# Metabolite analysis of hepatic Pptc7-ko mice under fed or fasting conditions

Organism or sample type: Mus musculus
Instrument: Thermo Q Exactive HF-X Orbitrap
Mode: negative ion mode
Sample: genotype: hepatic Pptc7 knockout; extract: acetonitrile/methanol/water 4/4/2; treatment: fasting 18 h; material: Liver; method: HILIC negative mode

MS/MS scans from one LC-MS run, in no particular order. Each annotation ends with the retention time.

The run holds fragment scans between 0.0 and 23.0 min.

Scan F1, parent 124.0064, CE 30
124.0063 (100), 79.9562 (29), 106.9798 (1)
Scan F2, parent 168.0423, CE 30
78.9580 (100, O3P-), 168.0423 (15, C4H11NO4P- (precursor)), 82.9531 (5), 61.9872 (3), 78.9126 (2)
Scan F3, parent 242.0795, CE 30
59.0127 (100, C2H3O2-), 168.0423 (59, C4H11NO4P-), 78.9580 (38, O3P-), 122.9844 (2), 58.9831 (2)
Scan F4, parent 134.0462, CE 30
134.0462 (100, C5H4N5- (precursor)), 107.0353 (8, C4H3N4-), 92.0244 (2, C4H2N3-), 121.1147 (1)
Scan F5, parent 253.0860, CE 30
253.0860 (100, C8H17N2O5S- (precursor)), 192.0692 (48, C7H14NO3S-), 79.9562 (27), 234.9128 (17), 124.0062 (4, C2H6NO3S-), 236.0593 (4, C8H14NO5S-), 209.0959 (4, C7H17N2O3S-), 108.9954 (3, C2H5O3S-), 106.9797 (3, C2H3O3S-), 80.9641 (3, HO3S-), 78.9578 (2), 96.9686 (2), 216.9020 (1), 207.0803 (1), 190.0536 (1), 156.9353 (1)
Scan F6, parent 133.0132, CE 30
115.0026 (100, C4H3O4-), 133.0132 (46, C4H5O5- (precursor)), 71.0127 (33, C3H3O2-), 89.0235 (7, C3H5O3-), 72.9920 (7, C2HO3-), 79.9164 (4), 74.9773 (4), 98.8749 (4), 97.1294 (3)

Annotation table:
F1 (124.0064): Taurine, NCCS(=O)(=O)O; C2H7NO3S, [M-H]-. No standard was run. Class: Organic sulfonic acids and derivatives. (p = 0.93). Eluted at 22.2 min.
Ranked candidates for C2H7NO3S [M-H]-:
93% Taurine, NCCS(=O)(=O)O
7% not listed
F2 (168.0423): Likely formula C4H12NO4P ([M-H]-, ion C4H11NO4P-). Class: Organic phosphoric acids and derivatives. Eluted at 14.3 min.
Ranked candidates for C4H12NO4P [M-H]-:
41% Demanyl phosphate, CN(C)CCOP(=O)(O)O
4% (2-amino-2-methylpropyl) dihydrogen phosphate, CC(C)(N)COP(=O)(O)O
55% not listed
F3 (242.0795): Composition C7H17NO6P-; not identified further. (p = 0.95). Eluted at 14.3 min.
F4 (134.0462): Composition C5H4N5-; not identified further. Eluted at 20.8 min.
F5 (253.0860): Likely formula C8H18N2O5S ([M-H]-, ion C8H17N2O5S-). Class: Carboxylic acids and derivatives. (p = 0.98). Eluted at 12.5 min.
Ranked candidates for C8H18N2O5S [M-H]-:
20% NC(CCCCNCCS(=O)(=O)O)C(=O)O (in silico)
3% NCCCCC(NCCS(=O)(=O)O)C(=O)O (in silico)
77% not listed
F6 (133.0132): Composition C4H5O5-; not identified further. (p = 0.92). Eluted at 12.7 min.
